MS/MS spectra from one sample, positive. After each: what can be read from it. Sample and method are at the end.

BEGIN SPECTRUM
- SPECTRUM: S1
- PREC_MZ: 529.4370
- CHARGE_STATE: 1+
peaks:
57.0708 ... 362 (C4H9+)
68.0502 ... 71 (C4H6N+)
71.0864 ... 478 (C5H11+)
85.1020 ... 320 (C6H13+)
101.0604 ... 181 (C5H9O2+)
109.0768 ... 94 (C6H9N2+)
111.0448 ... 205 (C6H7O2+)
129.0552 ... 143 (C6H9O3+)
147.0660 ... 118
151.0997 ... 73
217.1338 ... 219 (C13H17N2O+)
311.2591 ... 160 (C19H35O3+)
341.2374 ... 64
453.3344 ... 65
483.4316 ... 999 (C32H55N2O+ loss of CH2O2)
484.4365 ... 245
511.4247 ... 699 (C33H55N2O2+ loss of H2O)
512.4240 ... 155
END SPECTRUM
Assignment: Ion formula probably C33H57N2O3+. This ion alone may not settle the call. Estimated probability 0.51. RT = 404 s

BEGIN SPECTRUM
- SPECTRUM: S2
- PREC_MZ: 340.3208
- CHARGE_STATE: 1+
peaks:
55.0552 ... 91 (C4H7+)
57.0707 ... 257 (C4H9+)
59.0613 ... 88
67.0551 ... 77 (C5H7+)
69.0708 ... 435 (C5H9+)
71.0865 ... 80 (C5H11+)
81.0706 ... 293 (C6H9+)
83.0862 ... 304 (C6H11+)
85.1022 ... 85 (C6H13+)
91.9315 ... 387
95.0863 ... 397 (C7H11+)
97.1017 ... 269 (C7H13+)
109.1011 ... 68 (C8H13+)
133.0211 ... 68
135.1174 ... 60 (C10H15+)
235.2984 ... 51
308.2961 ... 364 (C20H38NO+ loss of CH4O)
340.3219 ... 999 (C21H42NO2+ (precursor))
END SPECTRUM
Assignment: Ion formula C21H42NO2+; adduct and structure open. Estimated probability 1.00. RT = 305 s

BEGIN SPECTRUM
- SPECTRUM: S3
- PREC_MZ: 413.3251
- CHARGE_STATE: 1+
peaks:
57.0345 ... 236 (C3H5O+)
57.0709 ... 400 (C4H9+)
59.0614 ... 227
67.0551 ... 169 (C5H7+)
69.0708 ... 44 (C5H9+)
71.0864 ... 378 (C5H11+)
81.0709 ... 185 (C6H9+)
83.0864 ... 129 (C6H11+)
85.1019 ... 235 (C6H13+)
91.9312 ... 126
95.0862 ... 270 (C7H11+)
97.1021 ... 144 (C7H13+)
109.1018 ... 145 (C8H13+)
123.1177 ... 45 (C9H15+)
129.0553 ... 192 (C6H9O3+)
267.2686 ... 54 (C18H35O+)
341.3070 ... 34 (C21H41O3+ loss of C3H4O2)
413.3273 ... 999 (C24H45O5+ (precursor))
END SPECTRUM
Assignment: Ion formula C24H45O5+; adduct and structure open. Estimated probability 0.97. RT = 402 s

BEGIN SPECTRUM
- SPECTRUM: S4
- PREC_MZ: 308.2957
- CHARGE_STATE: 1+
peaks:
55.0551 ... 201 (C4H7+)
57.0708 ... 187 (C4H9+)
59.0613 ... 176
67.0551 ... 170 (C5H7+)
69.0708 ... 898 (C5H9+)
81.0707 ... 999 (C6H9+)
83.0864 ... 617 (C6H11+)
91.9317 ... 250
93.0704 ... 242 (C7H9+)
95.0862 ... 962 (C7H11+)
97.1021 ... 325 (C7H13+)
109.1018 ... 835 (C8H13+)
149.0239 ... 309
150.0277 ... 160
178.1881 ... 171
250.8465 ... 170
273.2565 ... 289
291.2697 ... 664 (C20H35O+ loss of NH3)
END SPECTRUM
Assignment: Ion formula C20H38NO+; adduct and structure open. Estimated probability 0.99. RT = 303 s

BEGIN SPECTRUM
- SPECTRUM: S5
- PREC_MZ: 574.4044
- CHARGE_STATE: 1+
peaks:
58.9528 ... 15
59.0614 ... 155 (C2H7N2+)
60.0817 ... 22
81.0709 ... 18
86.0969 ... 21
88.0766 ... 22
88.1128 ... 19
91.9276 ... 19
91.9327 ... 62
102.0920 ... 28
102.1284 ... 999 (C6H16N+)
104.1076 ... 128 (C5H14NO+)
256.2640 ... 525 (C16H34NO+)
257.2666 ... 128
258.1106 ... 28
266.8257 ... 18
407.1677 ... 19
552.9919 ... 16
END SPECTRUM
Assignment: Level 4: C31H49F2N7O | [M+H]+. RT = 342 s

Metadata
Source: Homo sapiens
Instrument: Q-Exactive
Preparation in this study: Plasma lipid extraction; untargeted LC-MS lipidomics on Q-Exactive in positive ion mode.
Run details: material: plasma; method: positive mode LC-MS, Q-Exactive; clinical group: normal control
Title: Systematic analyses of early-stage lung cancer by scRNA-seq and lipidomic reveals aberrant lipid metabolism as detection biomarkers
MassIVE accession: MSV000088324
